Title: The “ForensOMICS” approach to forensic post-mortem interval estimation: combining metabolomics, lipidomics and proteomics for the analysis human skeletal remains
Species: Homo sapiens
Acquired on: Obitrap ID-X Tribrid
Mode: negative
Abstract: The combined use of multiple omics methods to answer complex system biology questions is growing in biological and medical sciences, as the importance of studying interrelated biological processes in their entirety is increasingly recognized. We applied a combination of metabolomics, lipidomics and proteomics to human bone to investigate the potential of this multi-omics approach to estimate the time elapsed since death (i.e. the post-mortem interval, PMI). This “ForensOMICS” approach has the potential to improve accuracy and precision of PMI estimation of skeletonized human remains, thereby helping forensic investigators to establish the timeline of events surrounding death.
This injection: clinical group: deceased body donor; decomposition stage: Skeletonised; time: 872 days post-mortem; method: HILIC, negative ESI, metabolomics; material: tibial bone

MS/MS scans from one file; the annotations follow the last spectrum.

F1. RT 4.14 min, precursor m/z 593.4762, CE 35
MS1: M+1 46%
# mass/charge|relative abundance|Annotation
83.088|2|
102.999|2|
171.102|13|C9H15O3-
183.189|3|
190.016|2|
211.133|8|C12H19O3-
253.216|77|C16H29O2-
275.200|7|C18H27O2-
281.247|62|C18H33O2-
293.211|36|C18H29O3-
297.242|5|C18H33O3-
311.221|100|C18H31O4-
329.232|7|C18H33O5-
344.876|2|
376.110|3|
547.434|63|C34H59O5-
593.476|41|precursor
F2. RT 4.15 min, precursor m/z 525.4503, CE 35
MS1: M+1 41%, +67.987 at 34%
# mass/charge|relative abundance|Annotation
90.066|7|
117.979|6|
143.118|7|
190.780|8|
227.200|88|C14H27O2-
255.232|9|C16H31O2-
269.211|13|C16H29O3-
297.242|100|C18H33O3-
315.252|12|C18H35O4-
497.258|7|
525.451|74|precursor
F3. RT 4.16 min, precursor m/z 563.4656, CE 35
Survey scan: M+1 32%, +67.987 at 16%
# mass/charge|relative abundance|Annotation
74.876|16|
82.971|14|
90.909|18|
100.933|16|
190.027|16|
267.232|100|C17H31O2-
277.215|20|C18H29O2-
281.210|24|C17H29O3-
281.247|27|C18H33O2-
295.226|65|C18H31O3-
305.121|21|
347.869|16|
507.700|18|
563.466|88|precursor
F4. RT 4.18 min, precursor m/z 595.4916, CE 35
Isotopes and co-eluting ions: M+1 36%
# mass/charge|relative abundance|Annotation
88.067|2|
141.091|1|
151.024|1|
157.086|3|
171.102|6|C9H15O3-
211.133|2|
253.216|6|C16H29O2-
255.233|2|
267.195|3|
277.216|3|
281.247|49|C18H33O2-
283.263|9|C18H35O2-
293.212|3|
295.226|26|C18H31O3-
311.221|13|C18H31O4-
312.225|2|
313.237|100|C18H33O4-
331.247|6|C18H35O5-
406.492|1|
549.447|8|C34H61O5-
577.481|2|
595.492|53|precursor
F5. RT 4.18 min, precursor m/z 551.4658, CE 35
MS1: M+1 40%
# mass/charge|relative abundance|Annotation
155.107|1|
171.102|2|
251.201|4|
253.216|36|C16H29O2-
255.232|17|C16H31O2-
269.211|66|C16H29O3-
277.215|2|
279.232|2|
281.247|100|C18H33O2-
287.222|15|C16H31O4-
295.227|11|C18H31O3-
297.242|32|C18H33O3-
313.237|2|
315.253|4|C18H35O4-
551.466|95|precursor
F6. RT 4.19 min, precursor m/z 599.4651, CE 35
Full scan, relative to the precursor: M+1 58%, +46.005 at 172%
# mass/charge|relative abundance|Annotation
83.941|27|
89.097|29|C5H13O-
111.948|33|
138.845|25|
187.869|33|
274.286|32|
279.232|84|
281.248|58|C18H33O2-
317.209|41|
319.226|100|
345.240|29|
553.322|44|
553.473|50|
599.466|79|precursor
F7. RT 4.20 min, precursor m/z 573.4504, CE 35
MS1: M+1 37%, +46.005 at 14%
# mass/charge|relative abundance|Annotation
99.081|1|
121.842|1|
139.112|2|
151.856|1|
171.102|14|C9H15O3-
185.118|5|C10H17O3-
209.117|3|
275.200|6|C18H27O2-
279.232|100|C18H31O2-
281.248|3|
291.195|3|
293.211|32|C18H29O3-
309.206|6|C18H29O4-
311.221|29|C18H31O4-
313.056|1|
430.722|1|
562.851|1|
573.451|47|precursor
F8. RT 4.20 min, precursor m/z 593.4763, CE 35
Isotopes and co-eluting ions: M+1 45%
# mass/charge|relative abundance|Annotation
139.112|4|
153.177|4|
171.102|21|C9H15O3-
201.112|6|C10H17O4-
211.133|4|
253.216|68|C16H29O2-
275.200|7|C18H27O2-
281.247|47|C18H33O2-
293.211|53|C18H29O3-
297.242|5|C18H33O3-
311.221|100|C18H31O4-
329.232|7|C18H33O5-
343.194|4|
357.176|4|
379.270|4|
441.106|4|
449.172|4|
475.173|3|
540.221|3|
547.435|85|C34H59O5-
570.358|5|
593.477|27|precursor
F9. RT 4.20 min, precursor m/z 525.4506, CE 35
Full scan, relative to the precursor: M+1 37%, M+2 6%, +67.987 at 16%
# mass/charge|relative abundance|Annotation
227.201|95|C14H27O2-
269.211|8|C16H29O3-
279.231|9|C18H31O2-
297.242|100|C18H33O3-
315.253|15|C18H35O4-
525.450|68|precursor
F10. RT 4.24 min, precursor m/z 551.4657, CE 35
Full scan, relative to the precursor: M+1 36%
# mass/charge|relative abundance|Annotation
155.107|1|
171.102|1|
253.216|94|C16H29O2-
255.232|18|C16H31O2-
269.211|18|C16H29O3-
277.216|1|
279.232|5|C18H31O2-
281.247|27|C18H33O2-
287.222|2|
295.227|12|C18H31O3-
297.242|80|C18H33O3-
313.238|2|
315.253|14|C18H35O4-
551.466|100|precursor
F11. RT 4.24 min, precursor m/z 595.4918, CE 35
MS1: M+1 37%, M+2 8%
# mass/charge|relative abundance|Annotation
141.128|2|
155.107|2|
171.102|9|C9H15O3-
185.117|3|
201.113|2|
211.133|2|
253.217|4|C16H29O2-
267.195|19|C16H27O3-
277.215|3|
281.247|64|C18H33O2-
283.263|8|C18H35O2-
293.211|4|C18H29O3-
295.226|14|C18H31O3-
311.221|20|C18H31O4-
312.225|2|
313.237|100|C18H33O4-
313.258|3|
331.248|4|C18H35O5-
412.877|2|
549.448|12|C34H61O5-
549.495|3|
595.492|56|precursor
F12. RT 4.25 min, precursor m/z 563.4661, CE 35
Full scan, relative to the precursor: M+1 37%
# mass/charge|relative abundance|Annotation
85.986|12|
125.903|13|
143.147|14|
205.215|13|
267.231|100|C17H31O2-
277.216|21|C18H29O2-
281.210|18|C17H29O3-
281.247|17|C18H33O2-
295.226|66|C18H31O3-
323.996|13|
512.219|14|
563.466|63|precursor
F13. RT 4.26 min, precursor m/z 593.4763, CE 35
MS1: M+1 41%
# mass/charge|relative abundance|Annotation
129.834|4|
133.059|4|
134.849|4|
137.156|4|
148.944|4|
157.086|12|C8H13O3-
171.102|8|C9H15O3-
236.181|4|
253.216|38|C16H29O2-
272.246|5|
281.247|38|C18H33O2-
286.779|4|
293.211|33|C18H29O3-
311.221|100|C18H31O4-
416.736|4|
547.435|63|C34H59O5-
593.477|28|precursor
F14. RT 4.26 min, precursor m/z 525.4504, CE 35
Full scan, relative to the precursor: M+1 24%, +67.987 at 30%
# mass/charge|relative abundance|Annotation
92.987|11|
227.200|71|C14H27O2-
247.088|12|
255.231|73|C16H31O2-
269.211|66|C16H29O3-
287.222|15|C16H31O4-
297.242|87|C18H33O3-
390.866|12|
525.451|100|precursor
F15. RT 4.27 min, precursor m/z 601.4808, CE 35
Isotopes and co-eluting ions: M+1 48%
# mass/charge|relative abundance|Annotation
153.872|8|
269.333|8|
279.231|13|C18H31O2-
281.247|100|C18H33O2-
293.210|11|C18H29O3-
295.225|10|C18H31O3-
297.241|12|C18H33O3-
303.232|20|C20H31O2-
307.263|11|C20H35O2-
319.226|73|C20H31O3-
337.237|17|C20H33O4-
384.943|10|
431.188|8|
601.482|100|precursor
F16. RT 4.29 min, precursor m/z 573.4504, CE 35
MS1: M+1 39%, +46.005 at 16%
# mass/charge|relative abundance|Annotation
139.112|2|
149.957|1|
171.102|10|C9H15O3-
178.882|1|
185.117|2|
197.117|3|
199.134|3|
201.112|1|
211.133|11|C12H19O3-
266.871|1|
275.200|4|
279.232|100|C18H31O2-
281.247|4|
291.196|3|
293.211|38|C18H29O3-
295.004|1|
309.205|3|
310.888|1|
311.221|47|C18H31O4-
331.142|1|
516.324|1|
573.450|48|precursor
F17. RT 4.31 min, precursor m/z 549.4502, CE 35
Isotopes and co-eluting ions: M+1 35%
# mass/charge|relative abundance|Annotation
253.216|23|C16H29O2-
255.232|34|C16H31O2-
267.195|84|C16H27O3-
275.201|10|C18H27O2-
279.232|17|C18H31O2-
281.247|100|C18H33O2-
293.211|22|C18H29O3-
295.227|25|C18H31O3-
297.994|10|
353.322|9|
358.904|9|
392.882|9|
503.409|12|C32H55O4-
549.450|66|precursor
F18. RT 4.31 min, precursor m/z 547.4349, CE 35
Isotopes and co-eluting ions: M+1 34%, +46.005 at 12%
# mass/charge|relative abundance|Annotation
114.928|7|
171.102|10|C9H15O3-
182.023|7|
253.216|100|
293.211|28|
311.221|38|
428.137|9|
452.457|8|
467.005|9|
501.440|8|
532.193|10|
547.435|37|precursor
F19. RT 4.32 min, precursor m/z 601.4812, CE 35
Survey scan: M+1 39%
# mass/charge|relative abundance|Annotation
88.061|8|
88.991|8|
91.106|8|
108.989|7|
167.916|8|
219.138|10|C14H19O2-
280.018|7|
281.247|100|C18H33O2-
319.226|50|C20H31O3-
337.237|19|C20H33O4-
545.120|9|
601.481|73|precursor
F20. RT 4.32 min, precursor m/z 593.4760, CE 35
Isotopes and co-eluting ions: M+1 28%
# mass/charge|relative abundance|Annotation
77.994|5|
157.086|9|C8H13O3-
171.102|8|C9H15O3-
211.133|5|C12H19O3-
253.216|26|C16H29O2-
281.247|40|C18H33O2-
293.211|19|C18H29O3-
295.713|5|
311.221|100|C18H31O4-
314.104|6|
329.230|6|C18H33O5-
528.078|5|
547.435|29|C34H59O5-
593.476|31|precursor
F21. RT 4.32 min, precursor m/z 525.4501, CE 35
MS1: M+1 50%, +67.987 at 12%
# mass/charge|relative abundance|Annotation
227.200|45|C14H27O2-
241.304|20|
255.231|77|C16H31O2-
269.210|36|C16H29O3-
297.242|76|C18H33O3-
376.356|24|
523.883|20|
525.451|100|precursor
F22. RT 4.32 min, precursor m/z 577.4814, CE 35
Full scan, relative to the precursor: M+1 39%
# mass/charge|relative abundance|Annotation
183.138|4|
195.138|5|C12H19O2-
277.216|7|C18H29O2-
279.232|9|C18H31O2-
281.247|100|C18H33O2-
295.226|62|C18H31O3-
297.242|7|C18H33O3-
313.237|13|C18H33O4-
315.253|2|
577.482|69|precursor
F23. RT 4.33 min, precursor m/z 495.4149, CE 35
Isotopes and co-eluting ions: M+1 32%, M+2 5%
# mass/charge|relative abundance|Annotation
72.044|11|C3H6NO-
180.078|16|
185.165|41|C10H21N2O-
281.311|15|
362.323|12|C20H44NO4-
449.410|100|C28H53N2O2-
468.463|13|
F24. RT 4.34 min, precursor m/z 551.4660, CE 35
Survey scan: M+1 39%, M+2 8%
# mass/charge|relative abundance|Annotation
171.102|2|
251.200|3|
253.216|36|C16H29O2-
255.231|8|C16H31O2-
269.211|64|C16H29O3-
279.232|2|
281.247|100|C18H33O2-
287.221|13|C16H31O4-
295.226|6|C18H31O3-
297.242|30|C18H33O3-
313.238|1|
315.252|5|C18H35O4-
551.466|90|precursor
F25. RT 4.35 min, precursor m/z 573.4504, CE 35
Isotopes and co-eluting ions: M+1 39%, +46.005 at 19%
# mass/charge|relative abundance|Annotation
101.094|2|
118.096|3|
171.102|11|C9H15O3-
197.117|4|
201.112|2|
205.864|2|
211.133|8|C12H19O3-
275.200|5|C18H27O2-
279.231|100|C18H31O2-
281.247|9|C18H33O2-
291.195|7|C18H27O3-
293.211|38|C18H29O3-
309.205|10|C18H29O4-
311.221|47|C18H31O4-
555.438|4|
567.321|2|
573.451|52|precursor

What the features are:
F1 (593.4762): Ion formula C36H65O6-; adduct and structure open. Class: Fatty Acyls.
F2 (525.4503): Ion formula C32H61O5-; adduct and structure open. Class: Fatty Acyls.
F3 (563.4656): Ion formula C35H63O5-; adduct and structure open.
F4 (595.4916): Ion formula C36H67O6-; adduct and structure open. Class: Fatty Acyls.
F5 (551.4658): Ion formula C34H63O5-; adduct and structure open. Class: Fatty Acyls.
F6 (599.4651): Likely formula C36H66O5 ([M+Na-2H]-, ion C36H64NaO5-). Class: Fatty Acyls. Another ion of the same compound would help confirm this.
F7 (573.4504): Ion formula C36H61O5-; adduct and structure open. Class: Fatty Acyls.
F8 (593.4763): Ion formula C36H65O6-; adduct and structure open. Class: Fatty Acyls.
F9 (525.4506): Ion formula C32H61O5-; adduct and structure open. Class: Fatty Acyls.
F10 (551.4657): Ion formula C34H63O5-; adduct and structure open. Class: Fatty Acyls.
F11 (595.4918): Ion formula C36H67O6-; adduct and structure open. Class: Fatty Acyls.
F12 (563.4661): Ion formula C35H63O5-; adduct and structure open.
F13 (593.4763): Ion formula C36H65O6-; adduct and structure open. Class: Fatty Acyls.
F14 (525.4504): Ion formula C32H61O5-; adduct and structure open.
F15 (601.4808): Ion formula C38H65O5-; adduct and structure open.
F16 (573.4504): Ion formula C36H61O5-; adduct and structure open. Class: Fatty Acyls.
F17 (549.4502): Ion formula C34H61O5-; adduct and structure open.
F18 (547.4349): Ion formula C32H60NaO5-; adduct and structure open. Another ion of the same compound would help confirm this.
F19 (601.4812): Ion formula C38H65O5-; adduct and structure open.
F20 (593.4760): Ion formula C36H65O6-; adduct and structure open. Class: Fatty Acyls.
F21 (525.4501): Likely formula C32H62O5 ([M-H]-, ion C32H61O5-).
Ranked candidates for C32H62O5 [M-H]-: 5% 2-(2-tetradecanoyloxyethoxy)ethyl tetradecanoate, CCCCCCCCCCCCCC(=O)OCCOCCOC(=O)CCCCCCCCCCCCC; 95% not listed
F22 (577.4814): Ion formula C36H65O5-; adduct and structure open. Class: Fatty Acyls.
F23 (495.4149): Ion formula probably C29H55N2O4-.
F24 (551.4660): Ion formula C34H63O5-; adduct and structure open. Class: Fatty Acyls.
F25 (573.4504): Ion formula C36H61O5-; adduct and structure open. Class: Fatty Acyls.
